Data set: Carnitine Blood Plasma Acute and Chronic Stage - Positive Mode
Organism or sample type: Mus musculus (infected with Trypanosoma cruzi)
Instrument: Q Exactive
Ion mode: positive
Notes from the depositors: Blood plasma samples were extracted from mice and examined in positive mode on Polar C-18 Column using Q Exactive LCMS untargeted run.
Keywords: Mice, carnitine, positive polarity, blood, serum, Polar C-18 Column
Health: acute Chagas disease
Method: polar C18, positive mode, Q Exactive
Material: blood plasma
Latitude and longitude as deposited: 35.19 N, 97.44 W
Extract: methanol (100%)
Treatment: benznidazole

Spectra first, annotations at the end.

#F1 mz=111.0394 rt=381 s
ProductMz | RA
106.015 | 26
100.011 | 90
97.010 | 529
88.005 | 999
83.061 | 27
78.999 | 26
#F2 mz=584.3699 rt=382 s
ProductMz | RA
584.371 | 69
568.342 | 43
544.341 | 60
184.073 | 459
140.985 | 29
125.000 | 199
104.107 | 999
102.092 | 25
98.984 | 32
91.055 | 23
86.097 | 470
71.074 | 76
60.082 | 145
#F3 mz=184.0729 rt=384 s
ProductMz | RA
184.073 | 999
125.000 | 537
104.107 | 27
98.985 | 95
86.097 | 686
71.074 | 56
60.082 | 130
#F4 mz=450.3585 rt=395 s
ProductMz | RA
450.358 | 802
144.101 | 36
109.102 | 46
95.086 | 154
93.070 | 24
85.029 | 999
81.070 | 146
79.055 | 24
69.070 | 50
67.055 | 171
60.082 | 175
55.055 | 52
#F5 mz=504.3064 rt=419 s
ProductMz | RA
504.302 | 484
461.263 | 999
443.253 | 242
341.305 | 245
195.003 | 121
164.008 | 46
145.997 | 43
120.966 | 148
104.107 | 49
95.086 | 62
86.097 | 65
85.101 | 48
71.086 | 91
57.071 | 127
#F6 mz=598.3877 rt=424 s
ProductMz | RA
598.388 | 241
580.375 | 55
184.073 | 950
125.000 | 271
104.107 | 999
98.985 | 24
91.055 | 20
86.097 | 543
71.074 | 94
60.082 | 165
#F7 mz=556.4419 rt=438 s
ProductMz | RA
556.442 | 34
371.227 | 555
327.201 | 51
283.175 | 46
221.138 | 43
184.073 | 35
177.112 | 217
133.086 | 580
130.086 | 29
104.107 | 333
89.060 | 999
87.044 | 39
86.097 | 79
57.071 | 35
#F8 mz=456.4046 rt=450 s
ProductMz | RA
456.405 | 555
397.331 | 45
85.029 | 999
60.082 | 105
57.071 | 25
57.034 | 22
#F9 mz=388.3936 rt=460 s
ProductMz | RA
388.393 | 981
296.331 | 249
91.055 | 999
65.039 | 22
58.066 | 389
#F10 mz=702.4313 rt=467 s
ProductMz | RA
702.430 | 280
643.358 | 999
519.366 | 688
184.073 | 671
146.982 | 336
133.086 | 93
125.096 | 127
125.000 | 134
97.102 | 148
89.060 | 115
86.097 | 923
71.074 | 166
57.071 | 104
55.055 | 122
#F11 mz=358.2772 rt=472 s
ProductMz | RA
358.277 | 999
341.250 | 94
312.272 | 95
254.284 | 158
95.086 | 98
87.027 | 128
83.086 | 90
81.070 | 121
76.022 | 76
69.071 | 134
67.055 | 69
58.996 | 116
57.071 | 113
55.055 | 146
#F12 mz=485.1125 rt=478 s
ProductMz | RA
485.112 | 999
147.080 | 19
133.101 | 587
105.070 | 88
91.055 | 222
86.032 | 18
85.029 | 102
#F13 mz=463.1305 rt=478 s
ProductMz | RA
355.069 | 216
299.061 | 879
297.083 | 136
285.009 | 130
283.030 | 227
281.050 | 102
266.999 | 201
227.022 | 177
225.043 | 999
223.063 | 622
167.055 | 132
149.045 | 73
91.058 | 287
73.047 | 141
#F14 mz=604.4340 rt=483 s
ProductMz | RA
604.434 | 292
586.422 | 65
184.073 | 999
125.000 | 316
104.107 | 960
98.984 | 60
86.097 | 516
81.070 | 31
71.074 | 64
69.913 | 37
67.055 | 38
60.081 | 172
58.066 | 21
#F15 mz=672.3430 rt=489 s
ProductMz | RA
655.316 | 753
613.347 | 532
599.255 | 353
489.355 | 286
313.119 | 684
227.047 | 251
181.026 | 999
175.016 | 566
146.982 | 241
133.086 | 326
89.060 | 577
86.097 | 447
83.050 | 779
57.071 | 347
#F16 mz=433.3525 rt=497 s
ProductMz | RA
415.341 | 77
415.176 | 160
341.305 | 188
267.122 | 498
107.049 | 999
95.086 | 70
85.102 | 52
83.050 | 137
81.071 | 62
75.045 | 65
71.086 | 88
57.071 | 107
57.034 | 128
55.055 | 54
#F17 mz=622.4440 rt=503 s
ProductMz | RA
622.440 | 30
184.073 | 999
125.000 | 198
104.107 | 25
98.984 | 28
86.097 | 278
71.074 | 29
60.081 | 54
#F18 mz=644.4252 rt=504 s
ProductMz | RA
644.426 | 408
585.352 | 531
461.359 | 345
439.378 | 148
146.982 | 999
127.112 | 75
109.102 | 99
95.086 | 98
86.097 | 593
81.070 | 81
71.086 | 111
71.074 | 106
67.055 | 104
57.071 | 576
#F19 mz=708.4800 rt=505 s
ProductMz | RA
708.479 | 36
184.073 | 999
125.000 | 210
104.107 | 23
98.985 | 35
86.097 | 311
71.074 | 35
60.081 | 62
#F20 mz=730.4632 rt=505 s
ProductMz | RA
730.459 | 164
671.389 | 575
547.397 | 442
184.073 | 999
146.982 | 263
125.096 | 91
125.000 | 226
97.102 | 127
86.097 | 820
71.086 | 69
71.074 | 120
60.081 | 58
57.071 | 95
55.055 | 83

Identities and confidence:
F1 (111.0394): No confident match or formula.
F2 (584.3699): Level 3: LPC 23:5 | C31H54NO7P | [M+H]+.
F3 (184.0729): Ion formula C5H15NO4P+; adduct and structure open.
F4 (450.3585): Ion formula C27H48NO4+; adduct and structure open. Likely class: Fatty Acyls.
F5 (504.3064): Lipid LPE 18:0 (C23H48NO7P, [M+Na]+), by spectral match. The spectrum gives chain length, not branching or attachment site. (lysophosphatidylethanolamine)
F6 (598.3877): Fragments are those of a lysophosphatidylcholine. Mass fits LPC 24:5, C32H56NO7P, as [M+H]+.
F7 (556.4419): Ion formula C28H62NO9+; adduct and structure open. Likely class: Organooxygen compounds.
F8 (456.4046): [M+H]+ of CAR 20:0, C27H53NO4 (rule-based lipid annotation).
F9 (388.3936): Ion formula C27H50N+; adduct and structure open. Likely class: Benzene and substituted derivatives.
F10 (702.4313): C34H66NNaO10P+; most likely C34H66NO10P as [M+Na]+. No structure assigned. Likely class: Glycerophospholipids.
F11 (358.2772): C20H40NO2S+; most likely C20H39NO2S as [M+H]+. No structure assigned.
Ranked candidates for C20H39NO2S [M+H]+: CCCCCCCCCCCCCCCC1NC(C(=O)OC)CS1 (in silico): 0.17; CCCCCCCCCCCCCCCCC1NC(C(=O)O)CS1 (in silico): 0.04; something else: 0.79
F12 (485.1125): Ion formula C23H21F3N2NaO3S+; adduct and structure open. Another ion of the same compound would help confirm this.
F13 (463.1305): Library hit: CC1CN(c2ccc(OC(F)(F)F)cc2)CC(C)N1S(=O)(=O)c1cccc2c1CC(C(=O)O)C2; C23H25F3N2O5S; [M+H-2H2O]+.
F14 (604.4340): Lipid: LPC 24:2 (C32H62NO7P, [M+H]+).
F15 (672.3430): Level 4: C28H51N5O12 | [M+Na]+.
F16 (433.3525): C24H49O6+; most likely C24H48O6 as [M+H]+. No structure assigned. Likely class: Glycerolipids.
Ranked candidates for C24H48O6 [M+H]+: 3-(2,3-Dihydroxypropoxy)-2-hydroxypropyl stearate, CCCCCCCCCCCCCCCCCC(=O)OCC(O)COCC(O)CO: 0.47; CCCCCCCCCCCCCCCCCC(=O)OC(CO)COCC(O)CO: 0.07; [2-(2,3-dihydroxypropoxy)-3-hydroxypropyl] octadecanoate, CCCCCCCCCCCCCCCCCC(=O)OCC(CO)OCC(O)CO: 0.05; CC(C)CCCCCCCCCCCCCCC(=O)OCC(O)COCC(O)CO: 0.04; something else: 0.37
F17 (622.4440): Fragments are those of a phosphatidylcholine. Mass fits PC 24:0, C32H64NO8P, as [M+H]+. Sum composition; the individual chains are not resolved.
F18 (644.4252): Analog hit: PC 28:0 | [M+Na]+ | delta -56.0626 | -C4H8. Formula C32H64NO8P, [M+Na]+. The scaffold is a hypothesis.
F19 (708.4800): Ion formula C36H71NO10P+; adduct and structure open. Likely class: Glycerophospholipids.
F20 (730.4632): Ion formula C36H70NNaO10P+; adduct and structure open. Likely class: Glycerophospholipids. Another ion of the same compound would help confirm this.
